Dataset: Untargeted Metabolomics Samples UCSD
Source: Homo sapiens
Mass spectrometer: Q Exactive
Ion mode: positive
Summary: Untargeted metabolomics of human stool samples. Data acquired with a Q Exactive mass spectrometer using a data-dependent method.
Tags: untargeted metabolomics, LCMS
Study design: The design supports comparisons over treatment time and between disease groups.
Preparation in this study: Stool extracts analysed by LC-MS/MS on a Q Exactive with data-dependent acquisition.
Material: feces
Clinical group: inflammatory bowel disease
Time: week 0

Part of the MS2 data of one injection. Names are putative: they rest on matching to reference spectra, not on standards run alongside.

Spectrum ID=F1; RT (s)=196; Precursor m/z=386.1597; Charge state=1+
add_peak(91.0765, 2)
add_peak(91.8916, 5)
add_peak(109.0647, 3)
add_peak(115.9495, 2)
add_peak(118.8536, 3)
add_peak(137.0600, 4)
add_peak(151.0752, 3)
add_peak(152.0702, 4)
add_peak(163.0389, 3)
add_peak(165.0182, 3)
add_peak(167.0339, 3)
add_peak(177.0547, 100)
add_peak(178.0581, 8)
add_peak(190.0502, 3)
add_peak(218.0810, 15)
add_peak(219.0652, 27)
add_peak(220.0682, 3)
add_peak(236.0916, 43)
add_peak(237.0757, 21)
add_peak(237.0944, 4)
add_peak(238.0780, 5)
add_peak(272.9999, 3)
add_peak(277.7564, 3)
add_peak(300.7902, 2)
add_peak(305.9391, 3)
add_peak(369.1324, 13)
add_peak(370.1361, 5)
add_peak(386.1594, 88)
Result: Ion formula C21H24NO6+; adduct and structure open. Estimated probability 0.99.
Annotated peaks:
- 177.0547 = C10H9O3+
- 218.0810 = C12H12NO3+
- 219.0652 = C12H11O4+
- 236.0916 = C12H14NO4+
- 237.0757 = C12H13O5+
- 369.1324 = C21H21O6+ (loss of NH3)
- 386.1594 = precursor

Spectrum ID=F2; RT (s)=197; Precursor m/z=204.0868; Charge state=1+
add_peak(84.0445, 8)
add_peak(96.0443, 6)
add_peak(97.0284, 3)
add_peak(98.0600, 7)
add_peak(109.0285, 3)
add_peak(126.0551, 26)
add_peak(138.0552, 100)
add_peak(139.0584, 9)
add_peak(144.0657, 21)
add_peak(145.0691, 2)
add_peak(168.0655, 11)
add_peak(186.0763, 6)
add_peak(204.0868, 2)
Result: Putatively N-acetylglucosamine (C8H15NO6, [M+H-H2O]+): CC(=O)NC1C(O)OC(CO)C(O)C1O The spectrum does not separate it from N-Acetyl-D-Mannosamine (CC(O)=NC(C=O)C(O)C(O)C(O)CO).
Annotated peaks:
- 84.0445 = C4H6NO+
- 96.0443 = C5H6NO+
- 97.0284 = C5H5O2+
- 98.0600 = C5H8NO+
- 109.0285 = C6H5O2+ (loss of C2H9NO3)
- 126.0551 = C6H8NO2+ (loss of C2H6O3)
- 138.0552 = C7H8NO2+ (loss of CH6O3)
- 144.0657 = C6H10NO3+ (loss of C2H4O2)
- 168.0655 = C8H10NO3+ (loss of 2 H2O)
- 186.0763 = C8H12NO4+ (loss of H2O)
- 204.0868 = precursor

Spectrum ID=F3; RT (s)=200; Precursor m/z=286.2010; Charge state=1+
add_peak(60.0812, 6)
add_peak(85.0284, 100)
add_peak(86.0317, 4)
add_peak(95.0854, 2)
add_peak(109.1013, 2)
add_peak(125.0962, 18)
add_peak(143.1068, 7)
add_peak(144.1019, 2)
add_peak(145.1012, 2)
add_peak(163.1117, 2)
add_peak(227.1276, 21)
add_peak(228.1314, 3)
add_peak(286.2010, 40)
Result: Ion formula C15H28NO4+; adduct and structure open. Estimated probability 1.00.
Annotated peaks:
- 60.0812 = C3H10N+
- 85.0284 = C4H5O2+
- 125.0962 = C8H13O+
- 143.1068 = C8H15O2+
- 227.1276 = C12H19O4+ (loss of C3H9N)
- 286.2010 = precursor

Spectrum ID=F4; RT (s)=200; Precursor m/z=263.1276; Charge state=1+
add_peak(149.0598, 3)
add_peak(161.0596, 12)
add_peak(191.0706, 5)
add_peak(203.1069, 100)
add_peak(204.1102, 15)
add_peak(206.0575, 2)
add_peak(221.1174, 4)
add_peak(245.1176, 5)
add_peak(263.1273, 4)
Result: Ion formula C15H19O4+; adduct and structure open. Estimated probability 1.00.
Annotated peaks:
- 161.0596 = C10H9O2+
- 191.0706 = C11H11O3+ (loss of C4H8O)
- 203.1069 = C13H15O2+ (loss of C2H4O2)
- 245.1176 = C15H17O3+ (loss of H2O)
- 263.1273 = precursor

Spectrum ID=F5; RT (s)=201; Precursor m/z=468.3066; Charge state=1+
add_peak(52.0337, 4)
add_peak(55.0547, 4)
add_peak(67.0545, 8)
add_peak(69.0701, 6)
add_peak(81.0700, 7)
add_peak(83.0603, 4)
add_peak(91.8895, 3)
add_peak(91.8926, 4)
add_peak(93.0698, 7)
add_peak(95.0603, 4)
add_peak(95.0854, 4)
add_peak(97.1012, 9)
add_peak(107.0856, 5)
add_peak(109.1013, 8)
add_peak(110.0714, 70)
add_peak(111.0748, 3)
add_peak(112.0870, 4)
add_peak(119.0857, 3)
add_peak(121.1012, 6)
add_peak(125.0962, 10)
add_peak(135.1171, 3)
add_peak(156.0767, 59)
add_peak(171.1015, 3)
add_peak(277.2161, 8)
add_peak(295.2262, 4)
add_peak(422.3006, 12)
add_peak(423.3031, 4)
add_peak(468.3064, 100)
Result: C24H42N3O6+; most likely C24H41N3O6 as [M+H]+. No structure assigned. Estimated probability 0.93.
Annotated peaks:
- 55.0547 = C4H7+
- 67.0545 = C5H7+
- 69.0701 = C5H9+
- 81.0700 = C6H9+
- 83.0603 = C4H7N2+
- 93.0698 = C7H9+
- 95.0603 = C5H7N2+
- 95.0854 = C7H11+
- 97.1012 = C7H13+
- 107.0856 = C8H11+
- 109.1013 = C8H13+
- 110.0714 = C5H8N3+
- 112.0870 = C5H10N3+
- 119.0857 = C9H11+
- 121.1012 = C9H13+
- 125.0962 = C8H13O+
- 135.1171 = C10H15+
- 156.0767 = C6H10N3O2+
- 171.1015 = C9H15O3+
- 277.2161 = C18H29O2+
- 295.2262 = C18H31O3+
- 422.3006 = C23H40N3O4+ (loss of CH2O2)
- 468.3064 = precursor

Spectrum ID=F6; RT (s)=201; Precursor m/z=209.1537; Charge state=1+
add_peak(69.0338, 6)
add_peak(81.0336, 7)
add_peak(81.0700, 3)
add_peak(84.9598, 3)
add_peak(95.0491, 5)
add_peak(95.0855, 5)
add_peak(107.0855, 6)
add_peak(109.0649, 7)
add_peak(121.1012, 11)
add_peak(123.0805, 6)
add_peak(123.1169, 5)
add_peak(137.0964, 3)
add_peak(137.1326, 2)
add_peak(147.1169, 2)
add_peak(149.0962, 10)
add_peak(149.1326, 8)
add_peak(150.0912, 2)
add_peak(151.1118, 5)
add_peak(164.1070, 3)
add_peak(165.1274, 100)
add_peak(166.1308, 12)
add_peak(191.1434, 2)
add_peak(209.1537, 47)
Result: Ion formula C13H21O2+; adduct and structure open. Estimated probability 1.00.
Annotated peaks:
- 69.0338 = C4H5O+
- 81.0336 = C5H5O+
- 95.0491 = C6H7O+
- 95.0855 = C7H11+
- 107.0855 = C8H11+
- 109.0649 = C7H9O+
- 121.1012 = C9H13+ (loss of C4H8O2)
- 123.0805 = C8H11O+ (loss of C5H10O)
- 123.1169 = C9H15+ (loss of C4H6O2)
- 149.0962 = C10H13O+ (loss of C3H8O)
- 149.1326 = C11H17+ (loss of C2H4O2)
- 151.1118 = C10H15O+ (loss of C3H6O)
- 165.1274 = C11H17O+ (loss of C2H4O)
- 209.1537 = precursor

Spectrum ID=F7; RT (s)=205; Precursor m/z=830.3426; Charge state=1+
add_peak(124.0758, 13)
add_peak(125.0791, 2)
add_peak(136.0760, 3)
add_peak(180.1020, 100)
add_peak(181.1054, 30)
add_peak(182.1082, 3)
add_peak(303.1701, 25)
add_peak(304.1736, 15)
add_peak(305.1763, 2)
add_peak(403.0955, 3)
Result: Unassigned.

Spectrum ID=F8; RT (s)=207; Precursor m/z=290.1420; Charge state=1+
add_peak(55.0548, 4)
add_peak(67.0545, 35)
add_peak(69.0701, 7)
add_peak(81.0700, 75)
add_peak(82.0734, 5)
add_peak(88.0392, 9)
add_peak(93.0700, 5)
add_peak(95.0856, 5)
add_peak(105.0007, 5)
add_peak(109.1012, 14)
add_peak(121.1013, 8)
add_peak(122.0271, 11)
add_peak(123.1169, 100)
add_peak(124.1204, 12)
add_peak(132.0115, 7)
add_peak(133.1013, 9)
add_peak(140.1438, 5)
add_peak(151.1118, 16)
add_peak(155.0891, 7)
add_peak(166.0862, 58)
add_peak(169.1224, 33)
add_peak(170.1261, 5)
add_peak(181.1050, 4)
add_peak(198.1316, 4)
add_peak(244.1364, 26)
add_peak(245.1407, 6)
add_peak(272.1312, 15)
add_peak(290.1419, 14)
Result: C13H24NO4S+; most likely C13H23NO4S as [M+H]+. No structure assigned. Likely class: Carboxylic acids and derivatives. Estimated probability 0.75.
Annotated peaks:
- 55.0548 = C4H7+
- 67.0545 = C5H7+
- 69.0701 = C5H9+
- 81.0700 = C6H9+
- 88.0392 = C3H6NO2+
- 93.0700 = C7H9+
- 95.0856 = C7H11+
- 105.0007 = C3H5O2S+
- 109.1012 = C8H13+
- 121.1013 = C9H13+
- 122.0271 = C3H8NO2S+
- 123.1169 = C9H15+
- 132.0115 = C4H6NO2S+
- 133.1013 = C10H13+
- 140.1438 = C9H18N+
- 151.1118 = C10H15O+
- 155.0891 = C9H15S+
- 166.0862 = C9H12NO2+
- 169.1224 = C10H17O2+
- 181.1050 = C11H17S+
- 198.1316 = C11H20NS+ (loss of C2H4O4)
- 244.1364 = C12H22NO2S+ (loss of CH2O2)
- 272.1312 = C13H22NO3S+ (loss of H2O)
- 290.1419 = precursor

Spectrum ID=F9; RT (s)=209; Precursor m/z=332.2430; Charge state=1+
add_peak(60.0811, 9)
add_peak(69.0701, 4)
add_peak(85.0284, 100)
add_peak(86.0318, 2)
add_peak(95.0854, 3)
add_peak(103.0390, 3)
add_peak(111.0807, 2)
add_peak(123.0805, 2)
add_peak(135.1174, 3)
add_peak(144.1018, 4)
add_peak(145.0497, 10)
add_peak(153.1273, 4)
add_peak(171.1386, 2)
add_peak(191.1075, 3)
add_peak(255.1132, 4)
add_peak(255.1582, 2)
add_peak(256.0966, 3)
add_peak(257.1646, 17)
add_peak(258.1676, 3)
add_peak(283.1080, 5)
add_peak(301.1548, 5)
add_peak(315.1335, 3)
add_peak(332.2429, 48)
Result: acylcarnitine; CAR 10:0;O; C17H33NO5; [M+H]+.
Annotated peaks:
- 60.0811 = C3H10N+
- 85.0284 = C4H5O2+
- 144.1018 = C7H14NO2+
- 145.0497 = C6H9O4+
- 332.2429 = precursor

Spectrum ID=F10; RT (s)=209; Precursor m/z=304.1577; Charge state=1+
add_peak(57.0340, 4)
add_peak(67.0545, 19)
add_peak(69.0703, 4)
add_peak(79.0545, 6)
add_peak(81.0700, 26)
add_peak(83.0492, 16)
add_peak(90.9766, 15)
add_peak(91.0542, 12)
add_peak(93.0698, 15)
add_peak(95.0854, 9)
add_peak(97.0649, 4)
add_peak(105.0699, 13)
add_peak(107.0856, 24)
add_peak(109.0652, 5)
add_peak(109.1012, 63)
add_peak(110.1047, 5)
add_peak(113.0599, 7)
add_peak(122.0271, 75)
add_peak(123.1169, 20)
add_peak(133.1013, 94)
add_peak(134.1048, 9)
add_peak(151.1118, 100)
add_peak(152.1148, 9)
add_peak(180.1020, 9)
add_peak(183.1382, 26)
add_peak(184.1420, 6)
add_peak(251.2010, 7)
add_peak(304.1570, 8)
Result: C14H26NO4S+; most likely C14H25NO4S as [M+H]+. No structure assigned. Likely class: Carboxylic acids and derivatives. Estimated probability 0.97.
Annotated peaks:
- 57.0340 = C3H5O+
- 67.0545 = C5H7+
- 69.0703 = C5H9+
- 79.0545 = C6H7+
- 81.0700 = C6H9+
- 83.0492 = C5H7O+
- 91.0542 = C7H7+
- 93.0698 = C7H9+
- 95.0854 = C7H11+
- 97.0649 = C6H9O+
- 105.0699 = C8H9+
- 107.0856 = C8H11+
- 109.0652 = C7H9O+
- 109.1012 = C8H13+
- 113.0599 = C6H9O2+
- 122.0271 = C3H8NO2S+
- 123.1169 = C9H15+
- 133.1013 = C10H13+
- 151.1118 = C10H15O+
- 180.1020 = C10H14NO2+
- 183.1382 = C11H19O2+
- 304.1570 = precursor

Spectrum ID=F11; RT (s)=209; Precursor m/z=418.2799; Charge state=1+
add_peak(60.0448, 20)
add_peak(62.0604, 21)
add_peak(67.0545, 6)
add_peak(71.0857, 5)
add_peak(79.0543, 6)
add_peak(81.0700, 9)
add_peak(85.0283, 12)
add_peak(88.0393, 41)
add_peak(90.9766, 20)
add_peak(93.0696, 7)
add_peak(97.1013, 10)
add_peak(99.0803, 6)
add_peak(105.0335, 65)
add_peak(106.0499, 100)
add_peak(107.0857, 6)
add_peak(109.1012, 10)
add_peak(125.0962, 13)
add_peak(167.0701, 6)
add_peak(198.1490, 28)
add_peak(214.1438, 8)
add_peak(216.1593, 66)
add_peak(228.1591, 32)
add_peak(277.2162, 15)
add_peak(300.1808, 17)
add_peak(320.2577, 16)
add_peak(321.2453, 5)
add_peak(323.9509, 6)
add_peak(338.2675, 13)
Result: C21H40NO7+; most likely C21H39NO7 as [M+H]+. No structure assigned. Likely class: Carboxylic acids and derivatives. Estimated probability 0.94.
Ranked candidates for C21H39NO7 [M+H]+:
- 0.25 CC(C)CCCCC(CC(=O)NC(CO)C(=O)O)OC(=O)CC(O)CCC(C)C
- 0.05 CCCCCCC(O)CC(=O)OC(CCCCCC)CC(=O)NC(CO)C(=O)O (in silico)
- 0.70 other
Annotated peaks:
- 60.0448 = C2H6NO+
- 62.0604 = C2H8NO+
- 67.0545 = C5H7+
- 71.0857 = C5H11+
- 79.0543 = C6H7+
- 81.0700 = C6H9+
- 85.0283 = C4H5O2+
- 88.0393 = C3H6NO2+
- 93.0696 = C7H9+
- 97.1013 = C7H13+
- 99.0803 = C6H11O+
- 105.0335 = C7H5O+
- 106.0499 = C3H8NO3+
- 107.0857 = C8H11+
- 109.1012 = C8H13+
- 125.0962 = C8H13O+
- 167.0701 = C9H11O3+
- 198.1490 = C11H20NO2+
- 214.1438 = C11H20NO3+
- 216.1593 = C11H22NO3+
- 228.1591 = C12H22NO3+
- 277.2162 = C18H29O2+
- 300.1808 = C15H26NO5+
- 320.2577 = C20H34NO2+ (loss of CH6O5)

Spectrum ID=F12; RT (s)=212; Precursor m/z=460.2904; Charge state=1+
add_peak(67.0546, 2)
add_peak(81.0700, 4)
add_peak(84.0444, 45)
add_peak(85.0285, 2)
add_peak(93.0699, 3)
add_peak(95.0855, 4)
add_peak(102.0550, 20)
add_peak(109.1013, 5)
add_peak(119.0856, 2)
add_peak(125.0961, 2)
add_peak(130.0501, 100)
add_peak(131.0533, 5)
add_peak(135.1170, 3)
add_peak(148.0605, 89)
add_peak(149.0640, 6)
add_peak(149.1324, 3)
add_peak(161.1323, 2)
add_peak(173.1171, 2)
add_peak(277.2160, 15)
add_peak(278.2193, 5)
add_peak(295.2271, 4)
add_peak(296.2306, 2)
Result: C23H42NO8+; most likely C23H41NO8 as [M+H]+. No structure assigned. Likely class: Carboxylic acids and derivatives. Estimated probability 0.94.
Annotated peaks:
- 84.0444 = C4H6NO+
- 102.0550 = C4H8NO2+
- 109.1013 = C8H13+
- 130.0501 = C5H8NO3+
- 148.0605 = C5H10NO4+
- 277.2160 = C18H29O2+
